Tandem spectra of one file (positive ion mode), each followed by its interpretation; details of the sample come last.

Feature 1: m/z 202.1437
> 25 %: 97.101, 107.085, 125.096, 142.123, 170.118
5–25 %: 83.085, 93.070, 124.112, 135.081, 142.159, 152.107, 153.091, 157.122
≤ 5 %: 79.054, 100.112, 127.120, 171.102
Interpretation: Peaks explained: 170.118 C9H16NO2+, 125.096 C8H13O+. Ion formula C10H20NO3+; adduct and structure open. Confidence 1.00. tR 4.9 min.

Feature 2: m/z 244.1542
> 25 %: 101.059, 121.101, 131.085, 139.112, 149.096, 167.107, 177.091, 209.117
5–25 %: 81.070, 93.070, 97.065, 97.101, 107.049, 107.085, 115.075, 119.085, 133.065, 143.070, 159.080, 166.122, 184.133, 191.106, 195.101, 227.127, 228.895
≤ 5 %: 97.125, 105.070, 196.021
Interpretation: Fragments: 167.107 C10H15O2+, 149.096 C10H13O+, 121.101 C9H13+. Ion formula C12H22NO4+; adduct and structure open. Confidence 1.00. tR 5.2 min.

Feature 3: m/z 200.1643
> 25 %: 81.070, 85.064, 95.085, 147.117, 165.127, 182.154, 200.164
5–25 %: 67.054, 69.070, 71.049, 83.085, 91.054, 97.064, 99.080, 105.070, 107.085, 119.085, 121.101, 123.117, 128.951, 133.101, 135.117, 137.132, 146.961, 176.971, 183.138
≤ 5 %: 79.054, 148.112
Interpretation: Fragment formulas: 165.127 C11H17O+, 147.117 C11H15+, 95.085 C7H11+, 81.070 C6H9+. Ion formula C11H22NO2+; adduct and structure open. Confidence 0.96. tR 5.4 min.

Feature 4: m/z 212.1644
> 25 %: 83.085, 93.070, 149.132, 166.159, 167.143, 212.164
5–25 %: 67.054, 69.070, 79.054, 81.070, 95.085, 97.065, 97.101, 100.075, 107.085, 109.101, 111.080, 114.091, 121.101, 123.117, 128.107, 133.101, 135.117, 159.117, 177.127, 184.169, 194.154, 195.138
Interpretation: Fragments: 166.159 C11H20N+, 149.132 C11H17+, 93.070 C7H9+, 83.085 C6H11+. Ion formula C12H22NO2+; adduct and structure open. Confidence 1.00. tR 5.6 min.
Structure candidates, most likely first: azacyclotridecane-2,13-dione, O=C1CCCCCCCCCCC(=O)N1 as [M+H]+ (0.16); 12-amino-12-oxododecanoic acid, NC(=O)CCCCCCCCCCC(=O)O as [M+H-H2O]+ (in silico) (0.09); none of these (0.75)

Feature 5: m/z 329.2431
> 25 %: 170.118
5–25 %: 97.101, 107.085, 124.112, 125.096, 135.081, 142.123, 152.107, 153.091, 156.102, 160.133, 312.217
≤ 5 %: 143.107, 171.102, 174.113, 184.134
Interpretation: Peaks explained: 170.118 C9H16NO2+, 153.091 C9H13O2+, 142.123 C8H16NO+. Ion formula C17H33N2O4+; adduct and structure open. Confidence 0.94. tR 5.7 min.

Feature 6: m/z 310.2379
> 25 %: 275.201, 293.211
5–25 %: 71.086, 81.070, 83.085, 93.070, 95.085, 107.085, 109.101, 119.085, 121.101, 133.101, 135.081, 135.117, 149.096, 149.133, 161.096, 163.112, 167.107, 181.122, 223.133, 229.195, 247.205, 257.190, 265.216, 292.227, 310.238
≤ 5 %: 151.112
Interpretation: Fragments: 293.211 C18H29O3+, 275.201 C18H27O2+, 265.216 C17H29O2+, 247.205 C17H27O+, 223.133 C13H19O3+, 95.085 C7H11+. Ion formula C18H32NO3+; adduct and structure open. Confidence 1.00. tR 5.9 min.

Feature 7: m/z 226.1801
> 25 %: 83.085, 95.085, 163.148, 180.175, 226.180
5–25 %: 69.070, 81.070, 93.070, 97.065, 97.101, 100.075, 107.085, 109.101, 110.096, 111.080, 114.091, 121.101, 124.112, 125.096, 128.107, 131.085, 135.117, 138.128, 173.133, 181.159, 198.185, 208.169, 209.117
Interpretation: Fragments: 180.175 C12H22N+, 163.148 C12H19+, 83.085 C6H11+. Level 3: related to the [M+H-H2O]+ ion of Brassylic acid, O=C(O)CCCCCCCCCCCC(=O)O, with +HN -O (-0.9840 Da). Ion formula C13H24NO2+. The scaffold is a hypothesis. tR 6.1 min.

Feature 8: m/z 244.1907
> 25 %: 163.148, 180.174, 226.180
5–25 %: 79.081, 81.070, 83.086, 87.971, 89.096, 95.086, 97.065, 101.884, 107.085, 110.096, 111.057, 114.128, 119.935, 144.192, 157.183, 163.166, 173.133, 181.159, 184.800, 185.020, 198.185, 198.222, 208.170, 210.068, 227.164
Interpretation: Fragment formulas: 226.180 C13H24NO2+, 198.185 C12H24NO+, 181.159 C12H21O+, 180.174 C12H22N+, 163.148 C12H19+, 107.085 C8H11+. Ion formula C13H26NO3+; adduct and structure open. Likely class: Fatty Acyls. Confidence 1.00. tR 6.1 min.

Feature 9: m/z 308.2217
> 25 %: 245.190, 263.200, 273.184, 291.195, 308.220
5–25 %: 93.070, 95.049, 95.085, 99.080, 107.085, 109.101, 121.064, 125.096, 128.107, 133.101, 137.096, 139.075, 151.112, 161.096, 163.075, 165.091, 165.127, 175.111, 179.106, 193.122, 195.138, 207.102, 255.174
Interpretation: Fragment formulas: 291.195 C18H27O3+, 273.184 C18H25O2+, 263.200 C17H27O2+, 245.190 C17H25O+, 179.106 C11H15O2+, 151.112 C10H15O+. Ion formula C18H30NO3+; adduct and structure open. Confidence 0.97. tR 6.3 min.

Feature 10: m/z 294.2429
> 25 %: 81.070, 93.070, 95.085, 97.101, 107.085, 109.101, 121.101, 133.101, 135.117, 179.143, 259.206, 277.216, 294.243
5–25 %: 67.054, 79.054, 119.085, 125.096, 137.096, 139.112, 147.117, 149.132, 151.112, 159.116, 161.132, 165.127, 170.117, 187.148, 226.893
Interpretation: Assigned ions: 277.216 C18H29O2+, 135.117 C10H15+, 133.101 C10H13+, 121.101 C9H13+. Ion formula C18H32NO2+; adduct and structure open. Confidence 1.00. tR 6.3 min.

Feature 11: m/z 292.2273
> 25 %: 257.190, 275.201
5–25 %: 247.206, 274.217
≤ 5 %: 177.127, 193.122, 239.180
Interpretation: Fragment formulas: 275.201 C18H27O2+, 274.217 C18H28NO+, 257.190 C18H25O+, 247.206 C17H27O+. Ion formula C18H30NO2+; adduct and structure open. Confidence 1.00. tR 6.5 min.

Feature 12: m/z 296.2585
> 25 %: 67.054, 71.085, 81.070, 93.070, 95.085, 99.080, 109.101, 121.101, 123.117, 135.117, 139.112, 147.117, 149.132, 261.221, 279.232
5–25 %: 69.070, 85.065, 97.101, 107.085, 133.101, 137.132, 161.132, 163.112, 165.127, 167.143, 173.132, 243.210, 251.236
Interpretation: Peaks explained: 279.232 C18H31O2+, 139.112 C9H15O+, 95.085 C7H11+, 81.070 C6H9+. Ion formula C18H34NO2+; adduct and structure open. Confidence 1.00. tR 6.5 min.

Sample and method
Sample origin: Cyanobacteria
Instrument: LTQ Orbitrap Elite
Preparation in this study: LTQ Orbitrap Elite, high-resolution Orbitrap readout; targeted and DDA MS2 and MS3 with HCD and CID fragmentation.
Method: MS2 CID and HCD
Material: toronamide
Run type: standard
Data set: Toronamide high-resolution MS2 and MS3
Tags: Toronamide, MS3, Fragmentation Trees
Accession: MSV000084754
